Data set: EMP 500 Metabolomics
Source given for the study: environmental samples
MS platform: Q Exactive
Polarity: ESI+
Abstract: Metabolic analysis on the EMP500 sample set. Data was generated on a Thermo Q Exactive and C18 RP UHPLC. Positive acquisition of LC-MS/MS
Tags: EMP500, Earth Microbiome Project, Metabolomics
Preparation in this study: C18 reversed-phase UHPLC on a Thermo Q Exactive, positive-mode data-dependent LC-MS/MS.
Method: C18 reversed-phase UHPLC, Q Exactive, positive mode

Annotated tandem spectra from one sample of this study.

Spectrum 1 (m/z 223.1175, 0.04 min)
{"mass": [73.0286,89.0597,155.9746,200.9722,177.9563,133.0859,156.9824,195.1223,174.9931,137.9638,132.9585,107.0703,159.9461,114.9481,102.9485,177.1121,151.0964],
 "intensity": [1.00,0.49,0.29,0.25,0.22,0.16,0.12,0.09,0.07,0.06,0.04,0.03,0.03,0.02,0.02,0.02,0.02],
 "ion": ["C3H5O2+","C4H9O2+","","","","C6H13O3+ (loss of C3H6O3)","","C8H19O5+ (loss of CO)","","","","","","","","",""]}
Assignment: C9H19O6+; most likely C9H18O6 as [M+H]+. No structure assigned. Likely class: Carboxylic acids and derivatives. (p = 0.92).
Candidates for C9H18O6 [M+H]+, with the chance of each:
  2-[2-[2-(2-hydroxyethoxy)ethoxy]ethoxy]ethyl formate, O=COCCOCCOCCOCCO: 0.62
  not listed: 0.38

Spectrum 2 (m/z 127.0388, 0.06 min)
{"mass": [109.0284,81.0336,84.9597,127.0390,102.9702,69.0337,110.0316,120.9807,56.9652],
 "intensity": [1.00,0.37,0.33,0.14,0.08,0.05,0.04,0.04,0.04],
 "ion": ["C6H5O2+ (loss of H2O)","C5H5O+ (loss of CH2O2)","","C6H7O3+ (precursor)","","C4H5O+ (loss of C2H2O2)","","",""]}
Assignment: The ion is C6H7O3+. (p = 1.00)

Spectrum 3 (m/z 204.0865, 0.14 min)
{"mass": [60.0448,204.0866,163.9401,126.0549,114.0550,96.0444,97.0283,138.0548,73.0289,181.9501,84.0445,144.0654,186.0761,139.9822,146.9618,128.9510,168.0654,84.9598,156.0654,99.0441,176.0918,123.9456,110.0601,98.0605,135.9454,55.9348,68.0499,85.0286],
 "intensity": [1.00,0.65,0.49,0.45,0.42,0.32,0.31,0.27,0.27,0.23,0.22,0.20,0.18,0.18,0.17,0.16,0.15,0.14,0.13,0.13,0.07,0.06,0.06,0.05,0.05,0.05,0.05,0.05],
 "ion": ["C2H6NO+","C8H14NO5+ (precursor)","","C6H8NO2+ (loss of C2H6O3)","C5H8NO2+ (loss of C3H6O3)","C5H6NO+","C5H5O2+","C7H8NO2+ (loss of CH6O3)","C3H5O2+","","C4H6NO+","C6H10NO3+ (loss of C2H4O2)","C8H12NO4+ (loss of H2O)","","","","C8H10NO3+ (loss of 2 H2O)","","C7H10NO3+ (loss of CH4O2)","C5H7O2+","C7H14NO4+ (loss of CO)","","C6H8NO+ (loss of C2H6O4)","C5H8NO+","","","C4H6N+","C4H5O2+"]}
Assignment: The ion is C8H14NO5+. (p = 0.99).
Candidates, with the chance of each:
  CC(=O)NC1C(O)C(O)OC(CO)C1O as [M+H-H2O]+: 0.07
  CC(=O)NC1C(O)C2COC(O2)C1O as [M+H]+: 0.06
  not listed: 0.87

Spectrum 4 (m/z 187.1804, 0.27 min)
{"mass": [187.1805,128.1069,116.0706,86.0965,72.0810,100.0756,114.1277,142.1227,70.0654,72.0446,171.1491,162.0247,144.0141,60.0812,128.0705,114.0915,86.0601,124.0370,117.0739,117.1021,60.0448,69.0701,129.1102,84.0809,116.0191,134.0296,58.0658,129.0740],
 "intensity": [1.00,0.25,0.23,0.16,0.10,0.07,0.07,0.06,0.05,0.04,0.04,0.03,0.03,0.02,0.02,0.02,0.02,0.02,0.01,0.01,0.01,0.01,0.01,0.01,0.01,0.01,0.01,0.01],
 "ion": ["C10H23N2O+ (precursor)","C7H14NO+ (loss of C3H9N)","","C5H12N+","C4H10N+","C5H10NO+ (loss of C5H13N)","C7H16N+ (loss of C3H7NO)","C8H16NO+ (loss of C2H7N)","C4H8N+","C3H6NO+","C9H19N2O+ (loss of CH4)","","","C3H10N+","","C6H12NO+ (loss of C4H11N)","C4H8NO+","","","C5H13N2O+ (loss of C5H10)","C2H6NO+","C5H9+","","","","","",""]}
Assignment: The ion is C10H23N2O+. (p = 1.00).
Candidates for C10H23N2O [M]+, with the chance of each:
  5-acetamidopentyl(trimethyl)azanium, CC(=O)NCCCCC[N+](C)(C)C: 0.24
  not listed: 0.76

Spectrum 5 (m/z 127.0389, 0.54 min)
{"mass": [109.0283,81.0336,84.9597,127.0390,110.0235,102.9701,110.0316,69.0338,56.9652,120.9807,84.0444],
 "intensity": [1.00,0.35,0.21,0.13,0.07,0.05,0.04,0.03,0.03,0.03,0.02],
 "ion": ["C6H5O2+ (loss of H2O)","C5H5O+ (loss of CH2O2)","","C6H7O3+ (precursor)","","","","","","",""]}
Assignment: The ion is C6H7O3+. (p = 1.00)

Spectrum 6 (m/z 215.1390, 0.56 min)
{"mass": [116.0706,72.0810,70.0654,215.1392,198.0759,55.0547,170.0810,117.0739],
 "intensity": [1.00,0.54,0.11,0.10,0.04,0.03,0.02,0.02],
 "ion": ["C5H10NO2+ (loss of C5H9NO)","C4H10N+ valine immonium","C4H8N+ pyrrolinium (proline/pyrrolidine immonium)","C10H19N2O3+ (precursor)","","C4H7+","C8H12NO3+ (loss of C2H7N)",""]}
Assignment: [M+H]+, C10H18N2O3, CC(C)C(N)C(=O)N1CCCC1C(=O)O, Valylproline [level 2]. Class: Carboxylic acids and derivatives.

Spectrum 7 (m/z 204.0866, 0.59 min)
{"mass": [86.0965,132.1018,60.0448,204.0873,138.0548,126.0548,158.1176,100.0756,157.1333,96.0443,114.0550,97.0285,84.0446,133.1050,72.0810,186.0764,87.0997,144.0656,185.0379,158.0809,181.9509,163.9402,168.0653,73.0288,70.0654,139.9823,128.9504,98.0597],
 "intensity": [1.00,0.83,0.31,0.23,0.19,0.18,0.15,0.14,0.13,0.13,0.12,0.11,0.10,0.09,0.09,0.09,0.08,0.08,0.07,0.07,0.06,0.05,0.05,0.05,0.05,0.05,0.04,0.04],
 "ion": ["C5H12N+","C6H14NO2+ (loss of C2O3)","C2H6NO+","C8H14NO5+ (precursor)","C7H8NO2+ (loss of CH6O3)","C6H8NO2+ (loss of C2H6O3)","","C5H10NO+","","C5H6NO+","C5H8NO2+ (loss of C3H6O3)","C5H5O2+","C4H6NO+","","C4H10N+","C8H12NO4+ (loss of H2O)","","C6H10NO3+ (loss of C2H4O2)","","C7H12NO3+ (loss of CH2O2)","","","C8H10NO3+ (loss of 2 H2O)","C3H5O2+","C4H8N+","","","C5H8NO+"]}
Assignment: The ion is C8H14NO5+. Likely class: Carboxylic acids and derivatives. (p = 1.00)

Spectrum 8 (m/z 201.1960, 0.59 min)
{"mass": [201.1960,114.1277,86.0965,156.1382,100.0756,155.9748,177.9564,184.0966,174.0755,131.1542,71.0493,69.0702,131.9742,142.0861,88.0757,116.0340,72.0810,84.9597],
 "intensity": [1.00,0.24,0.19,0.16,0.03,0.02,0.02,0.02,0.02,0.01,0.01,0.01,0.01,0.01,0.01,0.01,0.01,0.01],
 "ion": ["C11H25N2O+ (precursor)","C7H16N+ (loss of C4H9NO)","C5H12N+","C9H18NO+ (loss of C2H7N)","C5H10NO+","","","","","C7H19N2+ (loss of C4H6O)","","C5H9+","","","C4H10NO+","","",""]}
Assignment: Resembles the [M+H]+ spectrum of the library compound (CCNCCCCCNC(C)=O, m/z 173.1648); the precursor differs by +C2H4. That gives C11H24N2O ([M+H]+). Treat the relationship as a lead only.

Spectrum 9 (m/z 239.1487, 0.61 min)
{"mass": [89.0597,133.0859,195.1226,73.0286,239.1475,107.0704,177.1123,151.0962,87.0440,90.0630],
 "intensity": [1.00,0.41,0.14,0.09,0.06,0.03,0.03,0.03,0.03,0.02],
 "ion": ["C4H9O2+","C6H13O3+","C8H19O5+ (loss of C2H4O)","C3H5O2+","C10H23O6+ (precursor)","","","","",""]}
Assignment: The ion is C10H23O6+. Likely class: Organooxygen compounds. May be an in-source fragment. (p = 1.00)

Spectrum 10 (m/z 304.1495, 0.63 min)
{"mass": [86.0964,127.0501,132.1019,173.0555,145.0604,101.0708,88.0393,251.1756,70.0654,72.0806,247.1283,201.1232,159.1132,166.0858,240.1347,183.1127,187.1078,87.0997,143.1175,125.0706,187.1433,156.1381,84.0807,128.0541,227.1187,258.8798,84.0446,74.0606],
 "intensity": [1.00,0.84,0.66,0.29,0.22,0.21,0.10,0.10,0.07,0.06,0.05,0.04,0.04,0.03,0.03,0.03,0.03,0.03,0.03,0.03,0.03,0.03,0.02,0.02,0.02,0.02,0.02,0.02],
 "ion": ["C5H12N+","C5H7N2O2+","C6H14NO2+","C6H9N2O4+","C5H9N2O3+","C4H9N2O+","C3H6NO2+","","C4H8N+","C4H10N+","C10H19N2O5+ (loss of C2H3NO)","","","","","","","","","","","","","","","","",""]}
Assignment: C12H22N3O6+; most likely C12H21N3O6 as [M+H]+. No structure assigned. (p = 0.98).
Candidates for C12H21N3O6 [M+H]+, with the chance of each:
  Gly-Asp-Leu, CC(C)CC(NC(=O)C(CC(=O)O)NC(=O)CN)C(=O)O: 0.11
  Gly-Asp-Ile, CCC(C)C(NC(=O)C(CC(=O)O)NC(=O)CN)C(=O)O: 0.11
  not listed: 0.78

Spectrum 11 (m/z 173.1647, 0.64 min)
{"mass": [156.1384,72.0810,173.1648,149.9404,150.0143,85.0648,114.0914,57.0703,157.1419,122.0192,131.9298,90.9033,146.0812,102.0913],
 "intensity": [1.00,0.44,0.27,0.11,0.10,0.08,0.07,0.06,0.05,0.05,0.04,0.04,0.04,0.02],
 "ion": ["C9H18NO+ (loss of NH3)","C4H10N+","C9H21N2O+ (precursor)","","","C5H9O+ (loss of C4H12N2)","C6H12NO+ (loss of C3H9N)","C4H9+","","","","","",""]}
Assignment: C9H21N2O+; most likely C9H20N2O as [M+H]+. No structure assigned. Likely class: Carboximidic acids and derivatives. (p = 0.98)

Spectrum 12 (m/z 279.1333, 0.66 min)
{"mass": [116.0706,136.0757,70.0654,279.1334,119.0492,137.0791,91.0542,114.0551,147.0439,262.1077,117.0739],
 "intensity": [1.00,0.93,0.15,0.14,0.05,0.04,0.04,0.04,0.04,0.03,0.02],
 "ion": ["C5H10NO2+","C8H10NO+ tyrosine immonium","C4H8N+ pyrrolinium (proline/pyrrolidine immonium)","C14H19N2O4+ (precursor)","C8H7O+","","C7H7+ benzyl/tropylium","C5H8NO2+","C9H7O2+","C14H16NO4+ (loss of NH3)",""]}
Assignment: Level 2: tyrosyl-proline | C14H18N2O4 | [M+H]+ | NC(Cc1ccc(O)cc1)C(=O)N1CCCC1C(=O)O. Class: Organic acids and derivatives > Carboxylic acids and derivatives.

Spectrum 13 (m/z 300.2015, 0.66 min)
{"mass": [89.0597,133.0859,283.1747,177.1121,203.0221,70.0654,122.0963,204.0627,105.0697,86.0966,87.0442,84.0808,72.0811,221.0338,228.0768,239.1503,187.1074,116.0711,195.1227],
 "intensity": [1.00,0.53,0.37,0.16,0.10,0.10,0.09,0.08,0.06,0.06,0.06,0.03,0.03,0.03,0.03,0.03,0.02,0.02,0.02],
 "ion": ["C4H9O2+","C6H13O3+","C12H27O7+ (loss of NH3)","","","","","","C8H9+","","C4H7O2+","","","","","","","",""]}
Assignment: Hexaethylene glycol, OCCOCCOCCOCCOCCOCCO; C12H26O7, [M+NH4]+. No standard was run. Likely class: Organooxygen compounds. (p = 0.91).
Candidates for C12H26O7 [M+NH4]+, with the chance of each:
  Hexaethylene glycol, OCCOCCOCCOCCOCCOCCO: 0.91
  not listed: 0.09

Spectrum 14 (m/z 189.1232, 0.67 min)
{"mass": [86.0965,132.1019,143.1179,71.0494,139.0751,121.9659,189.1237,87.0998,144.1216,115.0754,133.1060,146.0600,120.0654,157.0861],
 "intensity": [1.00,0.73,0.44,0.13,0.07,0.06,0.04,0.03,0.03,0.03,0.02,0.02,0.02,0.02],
 "ion": ["C5H12N+","C6H14NO2+ (loss of C2H3NO)","C7H15N2O+ (loss of CH2O2)","C4H7O+","","","C8H17N2O3+ (precursor)","","","","","","",""]}
Assignment: C8H17N2O3+; most likely C8H16N2O3 as [M+H]+. No structure assigned. Likely class: Carboxylic acids and derivatives. (p = 0.95).
Candidates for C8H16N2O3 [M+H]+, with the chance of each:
  Gly-Ile, CCC(C)C(NC(=O)CN)C(=O)O: 0.15
  Gly-Leu, CC(C)CC(NC(=O)CN)C(=O)O: 0.12
  not listed: 0.73

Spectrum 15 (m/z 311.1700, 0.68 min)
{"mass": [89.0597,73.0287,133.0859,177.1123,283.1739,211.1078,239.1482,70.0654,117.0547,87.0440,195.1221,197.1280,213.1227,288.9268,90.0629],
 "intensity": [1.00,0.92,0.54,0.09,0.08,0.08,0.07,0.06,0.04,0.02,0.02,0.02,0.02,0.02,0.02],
 "ion": ["C4H9O2+","C3H5O2+","C6H13O3+","C8H17O4+","C12H27O7+ (loss of CO)","","C10H23O6+ (loss of C3H4O2)","","","","","","","",""]}
Assignment: C13H27O8+; most likely C13H26O8 as [M+H]+. No structure assigned. Likely class: Carboxylic acids and derivatives. (p = 0.98).
Candidates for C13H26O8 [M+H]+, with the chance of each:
  O=COCCOCCOCCOCCOCCOCCO: 0.58
  O=C(O)CCOCCOCCOCCOCCOCCO: 0.03
  not listed: 0.39

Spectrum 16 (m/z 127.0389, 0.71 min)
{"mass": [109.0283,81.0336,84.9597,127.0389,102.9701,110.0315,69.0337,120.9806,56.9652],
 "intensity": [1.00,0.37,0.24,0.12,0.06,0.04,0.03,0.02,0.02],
 "ion": ["C6H5O2+ (loss of H2O)","C5H5O+ (loss of CH2O2)","","C6H7O3+ (precursor)","","","","",""]}
Assignment: The ion is C6H7O3+. (p = 1.00)

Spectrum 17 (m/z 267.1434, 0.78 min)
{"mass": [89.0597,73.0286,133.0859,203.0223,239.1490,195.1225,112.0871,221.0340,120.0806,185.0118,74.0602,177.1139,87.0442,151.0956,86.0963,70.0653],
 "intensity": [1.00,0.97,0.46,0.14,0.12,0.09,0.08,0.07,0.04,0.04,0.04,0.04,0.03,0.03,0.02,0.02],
 "ion": ["C4H9O2+","C3H5O2+","C6H13O3+","","C10H23O6+ (loss of CO)","C8H19O5+ (loss of C3H4O2)","","","","","","","","","",""]}
Assignment: C11H23O7+; most likely C11H22O7 as [M+H]+. No structure assigned. Likely class: Carboxylic acids and derivatives. (p = 0.98).
Candidates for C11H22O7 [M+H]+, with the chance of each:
  O=COCCOCCOCCOCCOCCO (in silico): 0.22
  not listed: 0.78

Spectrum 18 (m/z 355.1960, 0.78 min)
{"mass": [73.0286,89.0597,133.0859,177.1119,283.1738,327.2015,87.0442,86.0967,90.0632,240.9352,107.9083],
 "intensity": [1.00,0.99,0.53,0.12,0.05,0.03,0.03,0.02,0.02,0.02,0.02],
 "ion": ["C3H5O2+","C4H9O2+","C6H13O3+","C8H17O4+","C12H27O7+ (loss of C3H4O2)","","","","","",""]}
Assignment: C15H31O9+; most likely C15H30O9 as [M+H]+. No structure assigned. Likely class: Carboxylic acids and derivatives. (p = 0.98).
Candidates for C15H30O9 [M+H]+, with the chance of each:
  O=COCCOCCOCCOCCOCCOCCOCCO (in silico): 0.22
  not listed: 0.78

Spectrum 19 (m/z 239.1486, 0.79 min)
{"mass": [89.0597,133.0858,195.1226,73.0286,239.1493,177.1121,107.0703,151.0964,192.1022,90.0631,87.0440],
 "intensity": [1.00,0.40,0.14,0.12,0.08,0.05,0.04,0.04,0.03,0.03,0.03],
 "ion": ["C4H9O2+","C6H13O3+","C8H19O5+ (loss of C2H4O)","C3H5O2+","C10H23O6+ (precursor)","C8H17O4+ (loss of C2H6O2)","","","","",""]}
Assignment: The ion is C10H23O6+. Likely class: Organooxygen compounds. May be an in-source fragment. (p = 1.00)

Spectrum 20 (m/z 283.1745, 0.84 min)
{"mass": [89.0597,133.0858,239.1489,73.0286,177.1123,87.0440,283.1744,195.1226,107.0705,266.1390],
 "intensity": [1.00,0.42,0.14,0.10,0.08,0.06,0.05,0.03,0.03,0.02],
 "ion": ["C4H9O2+","C6H13O3+","C10H23O6+ (loss of C2H4O)","","C8H17O4+","C4H7O2+","C12H27O7+ (precursor)","C8H19O5+ (loss of C4H8O2)","",""]}
Assignment: Hexaethylene glycol, C12H26O7, [M+H]+, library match (level 2). SMILES OCCOCCOCCOCCOCCOCCO. Compound class: Organooxygen compounds.

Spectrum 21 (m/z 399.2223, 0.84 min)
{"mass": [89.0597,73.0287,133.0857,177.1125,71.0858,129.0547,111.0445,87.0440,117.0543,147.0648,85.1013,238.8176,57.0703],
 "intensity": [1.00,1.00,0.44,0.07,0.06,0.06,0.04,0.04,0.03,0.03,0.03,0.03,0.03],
 "ion": ["C4H9O2+","C3H5O2+","C6H13O3+","C8H17O4+","C5H11+","C6H9O3+","C6H7O2+","","","","","",""]}
Assignment: C17H35O10+; most likely C17H34O10 as [M+H]+. No structure assigned. (p = 0.93).
Candidates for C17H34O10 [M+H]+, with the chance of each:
  O=COCCOCCOCCOCCOCCOCCOCCOCCO (in silico): 0.17
  O=C(O)CCOCCOCCOCCOCCOCCOCCOCCO: 0.15
  not listed: 0.68

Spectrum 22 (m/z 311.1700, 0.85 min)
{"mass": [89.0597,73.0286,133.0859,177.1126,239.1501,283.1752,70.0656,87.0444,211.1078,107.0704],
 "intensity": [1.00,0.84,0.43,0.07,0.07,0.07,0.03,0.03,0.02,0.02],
 "ion": ["C4H9O2+","C3H5O2+","C6H13O3+","C8H17O4+","","C12H27O7+ (loss of CO)","","","",""]}
Assignment: C13H27O8+; most likely C13H26O8 as [M+H]+. No structure assigned. Likely class: Carboxylic acids and derivatives. (p = 0.98).
Candidates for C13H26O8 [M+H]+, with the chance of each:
  O=COCCOCCOCCOCCOCCOCCO: 0.58
  O=C(O)CCOCCOCCOCCOCCOCCO: 0.03
  not listed: 0.39
